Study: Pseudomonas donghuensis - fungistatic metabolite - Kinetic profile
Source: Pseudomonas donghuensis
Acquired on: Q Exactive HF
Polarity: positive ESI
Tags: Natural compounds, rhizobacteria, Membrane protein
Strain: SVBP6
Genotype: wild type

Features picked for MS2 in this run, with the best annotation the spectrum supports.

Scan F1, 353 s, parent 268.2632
{268.2632, 10000} <C17H34NO+ (precursor)>; {72.0449, 6450} <C3H6NO+>; {57.0705, 5410} <C4H9+>; {71.0860, 3398} <C5H11+>; {219.0134, 2161}; {85.1016, 1660} <C6H13+>; {218.9880, 996}; {69.0704, 977} <C5H9+>; {86.0605, 654} <C4H8NO+>; {225.0295, 525}; {55.0551, 457} <C4H7+>
Call: Likely formula C17H33NO ([M+H]+, ion C17H34NO+).
Ranked candidates for C17H33NO [M+H]+: N-tetradecylprop-2-enamide, C=CC(=O)NCCCCCCCCCCCCCC: 0.15; 1-isocyanatohexadecane, CCCCCCCCCCCCCCCCN=C=O: 0.06; other: 0.79

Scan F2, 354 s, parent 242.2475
{242.2475, 10000} <C15H32NO+ (precursor)>; {57.0705, 3723} <C4H9+>; {71.0861, 2325} <C5H11+>; {85.1016, 1305} <C6H13+>; {60.0449, 164} <C2H6NO+>
Call: Ion formula C15H32NO+; adduct and structure open.

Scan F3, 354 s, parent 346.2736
{346.2733, 10000} <C22H36NO2+ (precursor)>; {69.0704, 4780} <C5H9+>; {55.0549, 2966} <C4H7+>; {107.0493, 2939} <C7H7O+>; {152.0704, 2311} <C8H10NO2+>; {83.0859, 2224} <C6H11+>; {147.0676, 1548} <C9H9NO+•>; {135.0678, 1404} <C8H9NO+•>; {121.0647, 1252} <C8H9O+>; {97.1016, 918} <C7H13+>; {164.0704, 909} <C9H10NO2+>; {57.0705, 741} <C4H9+>; {106.0653, 732} <C7H8N+>; {252.2316, 714} <C16H30NO+ loss of C6H6O>; {134.0600, 645} <C8H8NO+>; {119.0489, 585} <C8H7O+>; {67.0547, 525} <C5H7+>; {95.0857, 441} <C7H11+>
Call: Ion formula C22H36NO2+; adduct and structure open.
